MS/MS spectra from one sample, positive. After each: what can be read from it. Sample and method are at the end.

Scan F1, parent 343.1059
57.034 25 C3H5O+
67.055 14 C5H7+
69.070 5 C5H9+
71.049 3
83.086 6 C6H11+
109.101 78 C8H13+
110.105 7
127.112 100 C8H15O+
128.115 9
Likely formula C12H22O9S ([M+H]+, ion C12H23O9S+). This ion alone may not settle the call. (p = 0.91). RT = 63 s

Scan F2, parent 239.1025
89.060 100 C4H9O2+
90.063 4
133.086 42
161.071 5 C9H9N2O+ loss of C2H6O3
192.066 12 C10H10NO3+ loss of CH5NO
193.069 3
195.123 3
203.082 4 C11H11N2O2+ loss of 2 H2O
239.103 14 precursor
The ion is C11H15N2O4+. (p = 0.98). RT = 64 s.
Ranked candidates for C11H14N2O4 [M+H]+: Dietziamide C, CC1NC(=O)C(CC2=C(O)C(C)NC2=O)=C1O 10%; none of these 90%

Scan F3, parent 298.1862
70.065 9
87.044 40 C4H7O2+
89.060 49 C4H9O2+
103.039 96 C4H7O3+
110.071 14
121.086 36 C5H13O3+
123.079 10
124.087 16
131.071 36 C6H11O3+
133.086 59 C6H13O3+
147.065 16 C6H11O4+
151.097 8 C6H15O4+
160.076 12 C10H10NO+
207.113 10
207.123 57 C9H19O5+ loss of C3H9NO2
235.118 28 C10H19O6+ loss of C2H9NO
253.128 100 C10H21O7+ loss of C2H7N
254.132 10
The ion is C12H28NO7+. Class: Carboxylic acids and derivatives. (p = 1.00). RT = 68 s

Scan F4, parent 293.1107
55.055 5 C4H7+
70.066 9 C4H8N+
72.081 7 C4H10N+
84.081 5 C5H10N+
85.065 6 C5H9O+
100.076 9 C5H10NO+
101.060 11 C5H9O2+
120.081 9 C8H10N+
172.075 5 C11H10NO+
184.133 6 C10H18NO2+
193.098 7 C10H13N2O2+
200.071 6 C12H10NO2+ loss of H8NNaO3
230.138 7
248.150 5
257.090 5
275.101 74 C12H16N2NaO4+ loss of H2O
276.104 8
293.111 100 precursor
The ion is C12H18N2NaO5+. This ion alone may not settle the call. (p = 0.93). RT = 69 s

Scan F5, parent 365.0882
67.055 15 C5H7+
83.086 4
109.101 27 C8H13+
110.105 3
167.104 23 C8H16NaO2+
185.115 13 C8H18NaO3+
202.963 10 C4H4NaO6S+
220.973 14 C4H6NaO7S+
239.125 5 C11H20NaO4+
249.110 13
267.121 100 C12H20NaO5+ loss of H2O4S
268.124 14
283.116 5 C12H20NaO6+ loss of H2O3S
347.077 20 C12H20NaO8S+ loss of H2O
365.089 3 precursor
Likely formula C12H22O9S ([M+Na]+, ion C12H22NaO9S+). Class: Fatty Acyls. (p = 0.97). RT = 77 s

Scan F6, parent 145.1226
55.055 5 C4H7+ loss of C4H10O2
57.034 100 C3H5O+ loss of C5H12O
57.070 6 C4H9+ loss of C4H8O2
58.037 3
67.055 30 C5H7+ loss of C3H10O2
69.070 16 C5H9+ loss of C3H8O2
71.050 10 C4H7O+ loss of C4H10O
81.070 9 C6H9+ loss of C2H8O2
83.086 5 C6H11+ loss of C2H6O2
85.065 6 C5H9O+ loss of C3H8O
98.060 3
99.044 6
100.112 12
109.101 57 C8H13+ loss of 2 H2O
110.105 5
121.966 13
127.112 35 C8H15O+ loss of H2O
128.115 3
Likely formula C8H16O2 ([M+H]+, ion C8H17O2+). (p = 0.95). RT = 77 s

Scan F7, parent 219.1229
59.050 5 C3H7O+
85.065 7 C5H9O+
87.044 100 C4H7O2+
88.048 5
90.977 16
95.086 5 C7H11+
97.065 9 C6H9O+
121.102 6 C9H13+ loss of CH6O5
125.060 18 C7H9O2+ loss of C3H10O3
139.113 6 C9H15O+ loss of CH4O4
143.071 6 C7H11O3+ loss of C3H8O2
152.071 6
153.055 6 C8H9O3+ loss of C2H10O2
165.091 6 C10H13O2+ loss of 3 H2O
167.107 9
183.102 9 C10H15O3+ loss of 2 H2O
185.118 7
202.087 6
The ion is C10H19O5+. (p = 0.99). RT = 86 s

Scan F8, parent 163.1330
55.055 6 C4H7+
57.034 44 C3H5O+
57.070 3
67.055 53 C5H7+ loss of C3H12O3
69.070 10 C5H9+ loss of C3H10O3
71.049 8 C4H7O+ loss of C4H12O2
81.070 7 C6H9+ loss of C2H10O3
83.086 10 C6H11+ loss of C2H8O3
105.034 4
109.101 100 C8H13+ loss of 3 H2O
110.105 9
123.081 27
127.112 28 C8H15O+ loss of 2 H2O
Likely formula C8H18O3 ([M+H]+, ion C8H19O3+). (p = 0.97). RT = 87 s

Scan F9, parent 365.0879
57.034 29 C3H5O+
67.055 10 C5H7+
90.977 11
91.892 9
109.101 61 C8H13+
127.112 92 C8H15O+
161.108 48
162.111 10
167.104 65 C8H16NaO2+
168.108 13
185.115 46 C8H18NaO3+
202.963 54 C4H4NaO6S+
220.973 100 C4H6NaO7S+
249.110 70
250.114 14
267.121 75 C12H20NaO5+ loss of H2O4S
268.126 12
300.321 10
Likely formula C12H22O9S ([M+Na]+, ion C12H22NaO9S+). (p = 0.90). RT = 103 s

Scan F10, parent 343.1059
57.034 24 C3H5O+
67.055 15 C5H7+
69.070 9 C5H9+
83.086 7 C6H11+
86.097 3
105.034 7 C7H5O+
109.101 98 C8H13+
110.105 7
116.071 3
127.112 100 C8H15O+
128.115 9
133.086 5 C6H13O3+
163.075 8 C10H11O2+
178.073 11
Likely formula C12H22O9S ([M+H]+, ion C12H23O9S+). This ion alone may not settle the call. (p = 0.91). RT = 104 s

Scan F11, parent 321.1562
55.055 3 C4H7+
70.066 3 C4H8N+
83.049 3 C5H7O+
84.081 3 C5H10N+
95.049 3 C6H7O+
101.060 3 C5H9O2+
109.065 3 C7H9O+
123.081 2 C8H11O+
125.096 5 C8H13O+
133.049 2 C5H9O4+
150.121 2
203.093 13 C10H11N4O+
205.097 6 C11H13N2O2+
221.103 5 C10H13N4O2+
269.126 2 C11H17N4O4+ loss of C4H4
286.127 2
303.145 12 C15H19N4O3+ loss of H2O
321.156 100 precursor
Tentative composition C15H21N4O4+. (p = 0.60). RT = 111 s

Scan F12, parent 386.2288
70.065 3
72.081 2
83.061 3 C4H7N2+
95.060 8 C5H7N2+
110.072 47 C5H8N3+
111.075 2
112.087 6 C5H10N3+
113.071 2
156.077 23 C6H10N3O2+
340.223 20 C17H30N3O4+ loss of CH2O2
341.226 4
342.239 2 C17H32N3O4+ loss of CO2
386.229 100 precursor
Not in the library, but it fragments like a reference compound (CCC(C)C(C)NC(Cc1cnc[nH]1)C(=O)O) offset by +146.0579 = +C6H10O4. So [M+H]+ of C18H31N3O6. The formula is firmer than the structure. RT = 118 s

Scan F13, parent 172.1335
58.066 20
71.049 9 C4H7O+
72.081 9
74.060 79
81.070 12 C6H9+ loss of C3H9NO2
95.086 13 C7H11+ loss of C2H7NO2
97.065 21 C6H9O+ loss of C3H9NO
99.081 100 C6H11O+ loss of C3H7NO
100.112 21
109.101 12 C8H13+ loss of CH5NO2
111.081 15 C7H11O+ loss of C2H7NO
112.076 17
113.060 9 C6H9O2+ loss of C3H9N
126.092 14
148.977 8
154.123 49 C9H16NO+ loss of H2O
156.102 20 C8H14NO2+ loss of CH4
172.133 21 precursor
The ion is C9H18NO2+. (p = 0.99). RT = 132 s

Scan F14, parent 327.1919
70.065 5 C4H8N+
72.081 8 C4H10N+
86.097 14 C5H12N+
103.039 29 C4H7O3+
103.076 5 C5H11O2+
116.071 26 C5H10NO2+
120.081 17 C8H10N+
146.097 7 C10H12N+
148.112 7 C10H14N+
164.107 8 C10H14NO+
184.043 9
185.165 13 C10H21N2O+
192.102 19 C11H14NO2+
210.113 84 C11H16NO3+
211.116 12
213.160 5 C11H21N2O2+
265.128 6
327.192 100 precursor
Tentative composition C16H27N2O5+. (p = 0.71). RT = 132 s

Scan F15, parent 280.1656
69.034 9 C4H5O+
70.065 8 C4H8N+
87.044 16 C4H7O2+
91.054 28 C7H7+
96.044 7 C5H6NO+
104.071 6 C4H10NO2+
105.070 26 C8H9+
117.070 21 C9H9+
127.039 13 C6H7O3+
136.076 17 C8H10NO+
146.093 100 C5H12N3O2+
149.071 6 C8H9N2O+
165.066 15 C8H9N2O2+
234.076 8
234.149 7
236.139 7 C12H18N3O2+ loss of C2H4O
262.144 26
280.166 91 precursor
Likely formula C14H21N3O3 ([M+H]+, ion C14H22N3O3+). (p = 0.91). RT = 137 s

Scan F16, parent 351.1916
70.065 8 C4H8N+
81.034 12 C5H5O+
84.081 7 C5H10N+
86.097 12 C5H12N+
95.049 9 C6H7O+
101.060 10 C5H9O2+
116.071 9 C5H10NO2+
120.081 13 C8H10N+
121.065 30 C8H9O+
123.044 9 C7H7O2+
130.087 9 C6H12NO2+
148.076 13 C9H10NO+
166.087 23 C9H12NO2+
194.082 15 C10H12NO3+
251.139 18 C13H19N2O3+
253.155 10 C13H21N2O3+ loss of C5H6O2
333.145 6
351.192 100 precursor
The ion is C18H27N2O5+. (p = 0.91). RT = 141 s

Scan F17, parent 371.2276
87.044 7 C4H7O2+
89.060 100 C4H9O2+
90.063 5
103.039 30 C4H7O3+
103.075 3
133.086 51 C6H13O3+
134.090 3
147.065 4 C6H11O4+
177.112 9 C8H17O4+
279.144 4
The ion is C16H35O9+. Class: Organooxygen compounds. (p = 0.99). RT = 144 s

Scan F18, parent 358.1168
55.055 14 C4H7+
67.055 4 C5H7+
69.034 5 C4H5O+
69.070 3
81.070 4
83.086 14 C6H11+
97.101 66 C7H13+
98.105 5
107.086 8 C8H11+
125.096 100 C8H13O+
126.100 8
143.107 80 C8H15O2+
144.110 7
305.069 13 C12H17O7S+ loss of 2 H2O + NH3
323.080 24 C12H19O8S+ loss of H2O + NH3
324.083 4
Likely formula C12H20O9S ([M+NH4]+, ion C12H24NO9S+). This ion alone may not settle the call. (p = 0.90). RT = 145 s

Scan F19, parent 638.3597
70.066 4
84.081 3
87.044 6 C4H7O2+
89.060 100 C4H9O2+
90.063 3
91.891 6
131.070 3
133.086 62 C6H13O3+
134.090 5
177.112 14 C8H17O4+
188.793 4
221.138 4
375.342 4
394.193 4
459.280 7 C20H43O11+
464.281 5
494.468 3
503.089 4
Likely formula C26H52O16 ([M+NH4]+, ion C26H56NO16+). Class: Organooxygen compounds. (p = 0.94). RT = 149 s.
Ranked candidates for C26H52O16 [M+NH4]+: OCCOCCOCCOCCOCCOCCOCCOCCOCCOCCOC1OC(CO)C(O)C(O)C1O (in silico) 18%; OCCOCCOCCOCCOCCOCCOCCOCCOCCOCCOCC1OC(O)C(O)C(O)C1O 4%; none of these 78%

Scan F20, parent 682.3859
87.044 7 C4H7O2+
89.060 100 C4H9O2+
90.063 4
131.071 3
133.086 60 C6H13O3+
134.090 3
177.113 12 C8H17O4+
Likely formula C28H56O17 ([M+NH4]+, ion C28H60NO17+). Class: Organooxygen compounds. (p = 0.94). RT = 154 s.
Ranked candidates for C28H56O17 [M+NH4]+: OCCOCCOCCOCCOCCOCCOCCOCCOCCOCCOCCOC1OC(CO)C(O)C(O)C1O (in silico) 16%; none of these 84%

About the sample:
Organism or sample type: Homo sapiens
Acquired on: Q Exactive
Study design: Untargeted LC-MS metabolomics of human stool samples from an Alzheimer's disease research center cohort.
Material: stool
Study: U19 Stanford ADRC Samples
Accession: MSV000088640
